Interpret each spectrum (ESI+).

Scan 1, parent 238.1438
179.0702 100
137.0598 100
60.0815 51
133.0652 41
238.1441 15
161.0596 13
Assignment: Ion formula C13H20NO3+; adduct and structure open. Estimated probability 0.99. RT = 113 s.
Fragment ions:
  238.1441 C13H20NO3+ (precursor)
  179.0702 C10H11O3+ (C3H9N lost)
  161.0596 C10H9O2+ (C3H11NO lost)
  137.0598 C8H9O2+
  133.0652 C9H9O+
  60.0815 C3H10N+

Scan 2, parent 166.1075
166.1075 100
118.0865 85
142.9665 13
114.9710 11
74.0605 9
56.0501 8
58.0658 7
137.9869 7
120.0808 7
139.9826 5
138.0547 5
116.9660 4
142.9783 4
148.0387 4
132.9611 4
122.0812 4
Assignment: Ion formula C6H16NO4+; adduct and structure open. Estimated probability 1.00. RT = 151 s.
Fragment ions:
  166.1075 C6H16NO4+ (precursor)
  122.0812 C4H12NO3+ (C2H4O lost)
  118.0865 C5H12NO2+ (CH4O2 lost)
  74.0605 C3H8NO+ (C3H8O3 lost)
  58.0658 C3H8N+
  56.0501 C3H6N+
Ranked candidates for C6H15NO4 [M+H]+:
  2-hydroxy-N,N-bis(2-hydroxyethyl)ethanamine oxide, [O-][N+](CCO)(CCO)CCO (0.45)
  none of these (0.55)

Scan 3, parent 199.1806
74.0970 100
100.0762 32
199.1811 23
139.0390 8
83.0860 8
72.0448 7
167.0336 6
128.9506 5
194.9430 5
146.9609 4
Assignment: Ion C11H23N2O+, likely [M+H]+ of C11H22N2O; structure open. Likely class: Organic carbonic acids and derivatives. Estimated probability 0.93. RT = 110 s.
Fragment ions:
  199.1811 C11H23N2O+ (precursor)
  100.0762 C5H10NO+ (C6H13N lost)
  83.0860 C6H11+
  74.0970 C4H12N+
  72.0448 C3H6NO+
Ranked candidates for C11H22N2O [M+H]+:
  3-cyclohexyl-1,1-diethylurea, CCN(CC)C(=O)NC1CCCCC1 (0.20)
  none of these (0.80)

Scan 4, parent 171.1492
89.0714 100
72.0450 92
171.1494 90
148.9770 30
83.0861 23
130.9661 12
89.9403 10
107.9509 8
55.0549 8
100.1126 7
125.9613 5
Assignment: Ion formula C9H19N2O+; adduct and structure open. May be an in-source fragment. Estimated probability 1.00. RT = 122 s.
Fragment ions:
  171.1494 C9H19N2O+ (precursor)
  100.1126 C6H14N+ (C3H5NO lost)
  89.0714 C3H9N2O+ (C6H10 lost)
  83.0861 C6H11+ (C3H8N2O lost)
  72.0450 C3H6NO+ (C6H13N lost)
  55.0549 C4H7+

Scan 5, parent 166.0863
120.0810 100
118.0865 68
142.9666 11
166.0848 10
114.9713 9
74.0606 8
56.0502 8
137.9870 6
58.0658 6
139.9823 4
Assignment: Ion C9H12NO2+, likely [M+H]+ of C9H11NO2; structure open. Estimated probability 0.93. RT = 136 s.
Fragment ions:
  166.0848 C9H12NO2+ (precursor)
  120.0810 C8H10N+ (CH2O2 lost)
  74.0606 C3H8NO+ (C6H4O lost)
  58.0658 C3H8N+
  56.0502 C3H6N+
Ranked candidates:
  Cinnamic acid, O=C(O)C=Cc1ccccc1 as [M+NH4]+ (0.13)
  Phenylalanine, NC(Cc1ccccc1)C(=O)O as [M+H]+ (0.05)
  none of these (0.82)

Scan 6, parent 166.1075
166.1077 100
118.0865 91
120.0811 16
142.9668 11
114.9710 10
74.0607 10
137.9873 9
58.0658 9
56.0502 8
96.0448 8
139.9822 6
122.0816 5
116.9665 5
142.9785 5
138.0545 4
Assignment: Ion formula C6H16NO4+; adduct and structure open. Estimated probability 1.00. RT = 117 s.
Fragment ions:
  166.1077 C6H16NO4+ (precursor)
  122.0816 C4H12NO3+ (C2H4O lost)
  118.0865 C5H12NO2+ (CH4O2 lost)
  96.0448 C5H6NO+ (CH10O3 lost)
  74.0607 C3H8NO+ (C3H8O3 lost)
  58.0658 C3H8N+
  56.0502 C3H6N+
Ranked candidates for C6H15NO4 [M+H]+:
  2-hydroxy-N,N-bis(2-hydroxyethyl)ethanamine oxide, [O-][N+](CCO)(CCO)CCO (0.45)
  none of these (0.55)

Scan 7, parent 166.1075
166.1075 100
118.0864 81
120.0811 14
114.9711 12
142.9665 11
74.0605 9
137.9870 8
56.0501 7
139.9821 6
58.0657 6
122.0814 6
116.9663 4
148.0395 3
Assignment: Ion formula C6H16NO4+; adduct and structure open. Estimated probability 1.00. RT = 112 s.
Fragment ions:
  166.1075 C6H16NO4+ (precursor)
  122.0814 C4H12NO3+ (C2H4O lost)
  118.0864 C5H12NO2+ (CH4O2 lost)
  74.0605 C3H8NO+ (C3H8O3 lost)
  58.0657 C3H8N+
  56.0501 C3H6N+
Ranked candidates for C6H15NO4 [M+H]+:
  2-hydroxy-N,N-bis(2-hydroxyethyl)ethanamine oxide, [O-][N+](CCO)(CCO)CCO (0.45)
  none of these (0.55)

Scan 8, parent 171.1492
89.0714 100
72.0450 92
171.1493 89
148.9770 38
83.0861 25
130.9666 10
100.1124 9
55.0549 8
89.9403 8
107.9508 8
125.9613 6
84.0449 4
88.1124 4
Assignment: Ion formula C9H19N2O+; adduct and structure open. May be an in-source fragment. Estimated probability 1.00. RT = 133 s.
Fragment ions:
  171.1493 C9H19N2O+ (precursor)
  100.1124 C6H14N+ (C3H5NO lost)
  89.0714 C3H9N2O+ (C6H10 lost)
  88.1124 C5H14N+ (C4H5NO lost)
  84.0449 C4H6NO+ (C5H13N lost)
  83.0861 C6H11+ (C3H8N2O lost)
  72.0450 C3H6NO+ (C6H13N lost)
  55.0549 C4H7+

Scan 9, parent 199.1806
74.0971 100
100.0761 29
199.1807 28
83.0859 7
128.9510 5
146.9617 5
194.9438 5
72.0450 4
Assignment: Ion C11H23N2O+, likely [M+H]+ of C11H22N2O; structure open. Likely class: Organic carbonic acids and derivatives. Estimated probability 0.94. RT = 115 s.
Fragment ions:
  199.1807 C11H23N2O+ (precursor)
  100.0761 C5H10NO+ (C6H13N lost)
  83.0859 C6H11+
  74.0971 C4H12N+
  72.0450 C3H6NO+
Ranked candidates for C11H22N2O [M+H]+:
  3-cyclohexyl-1,1-diethylurea, CCN(CC)C(=O)NC1CCCCC1 (0.20)
  none of these (0.80)

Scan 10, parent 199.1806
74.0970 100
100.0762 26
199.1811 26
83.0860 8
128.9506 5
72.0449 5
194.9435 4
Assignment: Ion C11H23N2O+, likely [M+H]+ of C11H22N2O; structure open. Likely class: Organic carbonic acids and derivatives. Estimated probability 0.96. RT = 121 s.
Fragment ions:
  199.1811 C11H23N2O+ (precursor)
  100.0762 C5H10NO+ (C6H13N lost)
  83.0860 C6H11+
  74.0970 C4H12N+
  72.0449 C3H6NO+
Ranked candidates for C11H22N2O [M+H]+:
  3-cyclohexyl-1,1-diethylurea, CCN(CC)C(=O)NC1CCCCC1 (0.45)
  none of these (0.55)

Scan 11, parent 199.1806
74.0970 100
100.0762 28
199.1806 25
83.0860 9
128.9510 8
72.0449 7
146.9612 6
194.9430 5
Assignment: Ion C11H23N2O+, likely [M+H]+ of C11H22N2O; structure open. Likely class: Organic carbonic acids and derivatives. Estimated probability 0.96. RT = 139 s.
Fragment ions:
  199.1806 C11H23N2O+ (precursor)
  100.0762 C5H10NO+ (C6H13N lost)
  83.0860 C6H11+
  74.0970 C4H12N+
  72.0449 C3H6NO+
Ranked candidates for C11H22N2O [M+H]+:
  3-cyclohexyl-1,1-diethylurea, CCN(CC)C(=O)NC1CCCCC1 (0.45)
  none of these (0.55)

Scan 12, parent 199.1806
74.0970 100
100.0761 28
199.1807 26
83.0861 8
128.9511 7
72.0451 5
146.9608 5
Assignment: Ion C11H23N2O+, likely [M+H]+ of C11H22N2O; structure open. Likely class: Organic carbonic acids and derivatives. Estimated probability 0.97. RT = 126 s.
Fragment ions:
  199.1807 C11H23N2O+ (precursor)
  100.0761 C5H10NO+ (C6H13N lost)
  83.0861 C6H11+
  74.0970 C4H12N+
  72.0451 C3H6NO+
Ranked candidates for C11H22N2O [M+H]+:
  3-cyclohexyl-1,1-diethylurea, CCN(CC)C(=O)NC1CCCCC1 (0.13)
  none of these (0.87)

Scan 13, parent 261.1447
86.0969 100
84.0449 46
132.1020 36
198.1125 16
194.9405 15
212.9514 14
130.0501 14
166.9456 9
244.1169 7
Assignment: [M+H]+ of gamma-Glutamylleucine (C11H20N2O5); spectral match. CC(C)CC(NC(=O)CCC(N)C(=O)O)C(=O)O No standard was run, so an isomer is possible. (Organic acids and derivatives > Carboxylic acids and derivatives). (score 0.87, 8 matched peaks). RT = 117 s.
Fragment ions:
  198.1125 C10H16NO3+ (CH5NO2 lost)
  132.1020 C6H14NO2+
  130.0501 C5H8NO3+
  86.0969 C5H12N+
  84.0449 C4H6NO+

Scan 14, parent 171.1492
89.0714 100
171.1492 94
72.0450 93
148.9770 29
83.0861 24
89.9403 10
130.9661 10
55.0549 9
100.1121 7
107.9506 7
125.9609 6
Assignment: Ion formula C9H19N2O+; adduct and structure open. May be an in-source fragment. Estimated probability 1.00. RT = 127 s.
Fragment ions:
  171.1492 C9H19N2O+ (precursor)
  100.1121 C6H14N+ (C3H5NO lost)
  89.0714 C3H9N2O+ (C6H10 lost)
  83.0861 C6H11+ (C3H8N2O lost)
  72.0450 C3H6NO+ (C6H13N lost)
  55.0549 C4H7+

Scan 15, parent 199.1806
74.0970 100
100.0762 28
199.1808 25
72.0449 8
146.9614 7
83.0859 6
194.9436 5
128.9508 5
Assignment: Ion C11H23N2O+, likely [M+H]+ of C11H22N2O; structure open. Likely class: Organic carbonic acids and derivatives. Estimated probability 0.94. RT = 133 s.
Fragment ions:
  199.1808 C11H23N2O+ (precursor)
  100.0762 C5H10NO+ (C6H13N lost)
  83.0859 C6H11+
  74.0970 C4H12N+
  72.0449 C3H6NO+
Ranked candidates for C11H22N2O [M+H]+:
  3-cyclohexyl-1,1-diethylurea, CCN(CC)C(=O)NC1CCCCC1 (0.20)
  none of these (0.80)

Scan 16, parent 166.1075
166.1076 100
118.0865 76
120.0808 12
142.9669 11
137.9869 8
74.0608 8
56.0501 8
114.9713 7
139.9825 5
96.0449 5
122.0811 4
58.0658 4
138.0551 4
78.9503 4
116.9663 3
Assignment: Ion formula C6H16NO4+; adduct and structure open. Estimated probability 1.00. RT = 123 s.
Fragment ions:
  166.1076 C6H16NO4+ (precursor)
  122.0811 C4H12NO3+ (C2H4O lost)
  118.0865 C5H12NO2+ (CH4O2 lost)
  96.0449 C5H6NO+ (CH10O3 lost)
  74.0608 C3H8NO+ (C3H8O3 lost)
  58.0658 C3H8N+
  56.0501 C3H6N+
Ranked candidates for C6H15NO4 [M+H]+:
  2-hydroxy-N,N-bis(2-hydroxyethyl)ethanamine oxide, [O-][N+](CCO)(CCO)CCO (0.45)
  none of these (0.55)

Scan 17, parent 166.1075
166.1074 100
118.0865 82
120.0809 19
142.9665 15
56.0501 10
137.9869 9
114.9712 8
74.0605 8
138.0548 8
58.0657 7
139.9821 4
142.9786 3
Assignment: Ion formula C6H16NO4+; adduct and structure open. Estimated probability 1.00. RT = 140 s.
Fragment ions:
  166.1074 C6H16NO4+ (precursor)
  118.0865 C5H12NO2+ (CH4O2 lost)
  74.0605 C3H8NO+ (C3H8O3 lost)
  58.0657 C3H8N+
  56.0501 C3H6N+
Ranked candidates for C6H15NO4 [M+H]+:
  2-hydroxy-N,N-bis(2-hydroxyethyl)ethanamine oxide, [O-][N+](CCO)(CCO)CCO (0.45)
  none of these (0.55)

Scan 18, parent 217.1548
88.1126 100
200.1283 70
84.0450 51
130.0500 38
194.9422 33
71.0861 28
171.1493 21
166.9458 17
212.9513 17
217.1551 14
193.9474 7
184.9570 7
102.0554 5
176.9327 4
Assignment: Ion C10H21N2O3+, likely [M+H]+ of C10H20N2O3; structure open. Likely class: Carboxylic acids and derivatives. Estimated probability 1.00. RT = 124 s.
Fragment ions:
  217.1551 C10H21N2O3+ (precursor)
  200.1283 C10H18NO3+ (NH3 lost)
  171.1493 C9H19N2O+ (CH2O2 lost)
  130.0500 C5H8NO3+ (C5H13N lost)
  102.0554 C4H8NO2+
  88.1126 C5H14N+
  84.0450 C4H6NO+
  71.0861 C5H11+
Ranked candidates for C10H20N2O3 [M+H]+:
  2-amino-5-oxo-5-(pentylamino)pentanoic acid, CCCCCNC(=O)CCC(N)C(=O)O (0.16)
  CC(C)CCNC(=O)CCC(N)C(=O)O (in silico) (0.04)
  2-amino-5-(2-methylbutylamino)-5-oxopentanoic acid, CCC(C)CNC(=O)CCC(N)C(=O)O (in silico) (0.03)
  none of these (0.77)

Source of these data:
Source given for the study: environmental samples
MS platform: Q Exactive HF
Preparation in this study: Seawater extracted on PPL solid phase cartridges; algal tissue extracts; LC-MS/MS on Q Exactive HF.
Material: algal tissue extract
Setting: kelp forest site 1
Study: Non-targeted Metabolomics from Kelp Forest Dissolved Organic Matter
